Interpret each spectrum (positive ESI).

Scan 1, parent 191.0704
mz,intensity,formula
79.0548,3,C6H7+
95.0496,4,C6H7O+
103.0546,5,C8H7+
119.0858,7,C9H11+
131.0493,17,C9H7O+
132.0571,3,
159.0441,100,C10H7O2+
191.0703,91,C11H11O3+ (precursor)
ID: Level 3: related to the [M+H-H2O]+ ion of Sinapyl alcohol, COc1cc(C=CCO)cc(OC)c1O, with -H2 (-2.0157 Da). Ion formula C11H11O3+. The scaffold is a hypothesis. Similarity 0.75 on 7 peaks. RT 0.9 min.

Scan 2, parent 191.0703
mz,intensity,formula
79.0549,3,
95.0497,4,C6H7O+
103.0546,5,C8H7+
119.0858,7,C9H11+
122.9247,10,
131.0493,16,C9H7O+
132.0570,3,
149.0598,3,
159.0441,100,C10H7O2+
191.0703,88,C11H11O3+ (precursor)
ID: Ion formula C11H11O3+; adduct and structure open. Confidence 1.00. RT 0.6 min.

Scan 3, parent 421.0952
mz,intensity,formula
127.0008,1,
143.0189,1,
144.9876,1,
203.0533,2,C6H12NaO6+
212.9691,1,
222.9982,3,
223.0175,1,
225.0354,1,
231.0471,1,
241.0090,6,
241.0307,3,
263.0617,2,C6H15O11+
283.0082,1,
317.0846,17,C11H18NaO9+
335.0952,3,C11H20NaO10+
361.0704,1,
377.1057,23,C13H22NaO11+
377.1545,1,
385.0418,3,
421.0953,100,C14H22NaO13+ (precursor)
ID: C14H22NaO13+; most likely C14H22O13 as [M+Na]+. No structure assigned. Confidence 0.94. RT 0.7 min.

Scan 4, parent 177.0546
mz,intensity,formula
76.9287,3,
84.0815,3,
87.0447,4,
91.0548,13,C7H7+
93.0705,38,C7H9+
95.0498,6,C6H7O+
103.0546,3,
105.0704,10,C8H9+
121.0652,29,C8H9O+
131.0495,5,C9H7O+
131.0704,3,
135.9266,5,
136.0620,4,
149.0599,100,C9H9O2+
153.9372,7,
159.0441,6,C10H7O2+
177.0547,74,C10H9O3+ (precursor)
ID: Ion formula C10H9O3+; adduct and structure open. Confidence 1.00. RT 0.7 min.

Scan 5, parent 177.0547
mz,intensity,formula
91.0548,14,C7H7+
93.0704,42,C7H9+
95.0497,7,C6H7O+
103.0546,4,
105.0704,13,C8H9+
107.0495,4,
119.0184,4,
121.0651,31,C8H9O+
128.0233,8,
128.9511,7,
131.0492,5,C9H7O+
135.9452,3,
137.0284,4,
149.0599,100,C9H9O2+
153.9375,4,
159.0441,9,C10H7O2+
177.0547,74,C10H9O3+ (precursor)
ID: Ion formula C10H9O3+; adduct and structure open. Confidence 1.00. RT 0.8 min.

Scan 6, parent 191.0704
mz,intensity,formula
79.0549,3,
95.0497,4,
103.0547,4,C8H7+
119.0858,8,C9H11+
131.0493,17,C9H7O+
132.0571,3,
159.0441,100,C10H7O2+
191.0703,91,C11H11O3+ (precursor)
ID: Ion formula C11H11O3+; adduct and structure open. Confidence 1.00. RT 0.7 min.

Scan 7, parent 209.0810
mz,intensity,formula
93.0704,8,C7H9+
107.0495,5,C7H7O+
121.0651,20,C8H9O+
131.0493,15,C9H7O+
133.0650,4,
134.0365,4,
135.0442,15,C8H7O2+
149.0598,77,C9H9O2+
159.0441,10,C10H7O2+
177.0547,100,C10H9O3+
191.0704,12,C11H11O3+
195.0653,47,C10H11O4+
209.0809,30,C11H13O4+ (precursor)
ID: Ion formula C11H13O4+; adduct and structure open. May be an in-source fragment. Confidence 1.00. RT 0.9 min.

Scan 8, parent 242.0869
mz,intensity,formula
85.0292,5,C4H5O2+
87.0448,6,C4H7O2+
89.0239,8,C3H5O3+
97.0289,5,C5H5O2+
101.0239,12,C4H5O3+
115.0394,49,C5H7O3+
129.0185,34,C5H5O4+
133.0498,6,C5H9O4+
143.0341,26,C6H7O4+
157.0133,39,C6H5O5+
161.0446,43,C6H9O5+
171.0289,19,C7H7O5+
175.0236,4,C6H7O6+
189.0396,100,C7H9O6+
207.0504,8,C7H11O7+
ID: C7H16NO8+; most likely C7H12O8 as [M+NH4]+. No structure assigned. Confidence 0.99. RT 0.7 min.
Ranked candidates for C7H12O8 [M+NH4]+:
  2,3,5-trihydroxy-4-methoxyhexanedioic acid, COC(C(O)C(=O)O)C(O)C(O)C(=O)O (0.07)
  3,4,5,6-tetrahydroxy-4-methoxyoxane-2-carboxylic acid, COC1(O)C(O)C(O)OC(C(=O)O)C1O (0.04)
  3,4,5,6-tetrahydroxy-3-methoxyoxane-2-carboxylic acid, COC1(O)C(C(=O)O)OC(O)C(O)C1O (0.04)
  2,3,4-trihydroxy-5-methoxyhexanedioic acid, COC(C(=O)O)C(O)C(O)C(O)C(=O)O (in silico) (0.03)
  something else (0.82)

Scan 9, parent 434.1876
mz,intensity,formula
75.0450,25,C3H7O2+
85.0291,79,C4H5O2+
88.0672,3,
91.0395,71,C3H7O3+
93.0552,92,C3H9O3+
97.0289,44,C5H5O2+
99.0447,4,
103.0393,5,C4H7O3+
115.0392,5,C5H7O3+
116.1151,3,
127.0394,58,C6H7O3+
145.0497,82,C6H9O4+
163.0603,100,C6H11O5+
192.7869,3,
255.1084,23,C9H19O8+
393.3990,4,
ID: C15H32NO13+; most likely C15H28O13 as [M+NH4]+. No structure assigned. Class: Glycerolipids. Confidence 0.99. RT 0.8 min.
Ranked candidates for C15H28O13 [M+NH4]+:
  OCC(O)COC1OC(COC2OC(CO)C(O)C(O)C2O)C(O)C(O)C1O (0.09)
  OCC1OC(OCC(O)COC2OC(CO)C(O)C(O)C2O)C(O)C(O)C1O (0.05)
  2-(D-glucopyranosyloxy)-3-hydroxypropyl D-galactopyranoside, OCC(COC1OC(CO)C(O)C(O)C1O)OC1OC(CO)C(O)C(O)C1O (0.04)
  something else (0.82)

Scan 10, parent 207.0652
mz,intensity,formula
91.0548,12,C7H7+
119.0493,12,C8H7O+
135.0804,2,
147.0442,60,C9H7O2+
148.0520,2,
151.0760,4,C9H11O2+
165.0547,19,C9H9O3+
175.0391,71,C10H7O3+
179.0704,5,C10H11O3+
189.0545,3,C11H9O3+
193.0497,49,C10H9O4+
207.0653,100,C11H11O4+ (precursor)
ID: Ion formula C11H11O4+; adduct and structure open. Confidence 1.00. RT 0.5 min.

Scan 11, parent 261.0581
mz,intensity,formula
80.9485,3,
98.9848,3,
157.0473,14,C5H10NaO4+
169.0110,2,C5H6NaO5+
201.0371,3,C6H10NaO6+
219.9665,1,
229.0320,33,C7H10NaO7+
243.0476,27,C8H12NaO7+
261.0582,100,C8H14NaO8+ (precursor)
ID: C8H14NaO8+; most likely C8H14O8 as [M+Na]+. No structure assigned. Confidence 0.98. RT 0.7 min.

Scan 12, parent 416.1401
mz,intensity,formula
85.0290,20,C4H5O2+
87.0082,18,C3H3O3+
87.0446,5,C4H7O2+
97.0289,58,C5H5O2+
105.0187,17,C3H5O4+
115.0393,100,C5H7O3+
153.9326,3,
201.0395,62,C8H9O6+
219.0501,60,C8H11O7+
ID: C14H26NO13+; most likely C14H22O13 as [M+NH4]+. No structure assigned. Class: Organooxygen compounds. Confidence 0.96. RT 0.9 min.

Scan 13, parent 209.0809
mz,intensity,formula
93.0705,7,C7H9+
107.0496,5,C7H7O+
121.0651,20,C8H9O+
131.0494,15,C9H7O+
133.0651,3,
134.0365,4,
135.0442,14,C8H7O2+
149.0599,77,C9H9O2+
159.0442,11,C10H7O2+
177.0548,100,C10H9O3+
191.0704,16,C11H11O3+
195.0654,46,C10H11O4+
209.0810,31,C11H13O4+ (precursor)
ID: Ion formula C11H13O4+; adduct and structure open. Confidence 1.00. RT 0.7 min.

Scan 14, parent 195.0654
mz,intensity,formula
79.0549,18,C6H7+
93.0704,10,C7H9+
95.0496,7,C6H7O+
97.0654,14,C6H9O+
107.0496,27,C7H7O+
107.0861,7,C8H11+
121.0652,24,C8H9O+
125.0601,9,C7H9O2+
128.9510,15,
135.0442,100,C8H7O2+
135.0809,8,
138.0661,14,
146.9615,6,
149.0598,30,C9H9O2+
149.0965,5,
163.0391,53,C9H7O3+
167.0703,12,C9H11O3+
176.9721,27,
177.0547,29,C10H9O3+
177.0916,5,
181.0496,17,C9H9O4+
195.0657,25,C10H11O4+ (precursor)
ID: Ion formula C10H11O4+; adduct and structure open. Confidence 1.00. RT 0.5 min.

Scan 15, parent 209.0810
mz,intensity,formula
93.0704,7,C7H9+
107.0495,5,C7H7O+
121.0650,20,C8H9O+
131.0493,15,C9H7O+
133.0650,4,
134.0364,4,
135.0441,14,C8H7O2+
149.0598,75,C9H9O2+
159.0441,10,C10H7O2+
177.0547,100,C10H9O3+
191.0703,11,C11H11O3+
195.0653,49,C10H11O4+
209.0809,30,C11H13O4+ (precursor)
ID: Ion formula C11H13O4+; adduct and structure open. May be an in-source fragment. Confidence 1.00. RT 1.0 min.

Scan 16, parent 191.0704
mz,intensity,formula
95.0497,4,C6H7O+
103.0546,5,C8H7+
119.0858,8,C9H11+
131.0493,19,C9H7O+
132.0571,3,
159.0441,100,C10H7O2+
191.0703,95,C11H11O3+ (precursor)
ID: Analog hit: Sinapyl alcohol | COc1cc(C=CCO)cc(OC)c1O | [M+H-H2O]+ | delta -2.0157 | -H2. Ion formula C11H11O3+. The link is tentative. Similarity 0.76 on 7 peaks. RT 0.5 min.

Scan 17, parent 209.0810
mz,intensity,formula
91.0548,3,
93.0704,8,C7H9+
100.0248,7,
107.0495,6,C7H7O+
121.0651,21,C8H9O+
131.0493,15,C9H7O+
133.0650,4,
134.0365,4,
135.0442,15,C8H7O2+
149.0598,75,C9H9O2+
159.0441,11,C10H7O2+
168.0143,11,
177.0547,100,C10H9O3+
186.0249,6,
191.0704,14,C11H11O3+
195.0653,47,C10H11O4+
209.0809,31,C11H13O4+ (precursor)
ID: Ion formula C11H13O4+; adduct and structure open. Confidence 1.00. RT 0.8 min.

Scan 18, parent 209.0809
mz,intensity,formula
91.0547,3,
93.0704,8,C7H9+
107.0495,5,C7H7O+
121.0651,20,C8H9O+
131.0493,14,C9H7O+
133.0650,4,C9H9O+
134.0364,4,
135.0441,15,C8H7O2+
149.0598,79,C9H9O2+
159.0441,12,C10H7O2+
177.0547,100,C10H9O3+
191.0703,15,C11H11O3+
195.0653,47,C10H11O4+
209.0809,31,C11H13O4+ (precursor)
ID: Ion formula C11H13O4+; adduct and structure open. May be an in-source fragment. Confidence 1.00. RT 0.5 min.

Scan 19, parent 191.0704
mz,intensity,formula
79.0548,3,
95.0496,4,
103.0546,4,C8H7+
105.0037,4,
119.0858,8,C9H11+
131.0493,17,C9H7O+
132.0571,3,
159.0441,100,C10H7O2+
191.0703,94,C11H11O3+ (precursor)
ID: Ion formula C11H11O3+; adduct and structure open. Confidence 1.00. RT 0.8 min.

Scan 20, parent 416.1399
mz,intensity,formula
85.0290,24,C4H5O2+
87.0082,18,C3H3O3+
87.0446,5,C4H7O2+
97.0289,56,C5H5O2+
105.0186,18,C3H5O4+
115.0393,100,C5H7O3+
201.0394,61,C8H9O6+
219.0500,56,C8H11O7+
ID: C14H26NO13+; most likely C14H22O13 as [M+NH4]+. No structure assigned. Class: Organooxygen compounds. Confidence 0.96. RT 0.8 min.

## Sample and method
Sample origin: Stachytarpheta cayennensis
MS platform: Q Exactive
Latitude and longitude as deposited: 21.64 N, 158.06 W
Extract: methanol-water (4:1)
Method: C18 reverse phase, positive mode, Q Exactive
Material: plant
Data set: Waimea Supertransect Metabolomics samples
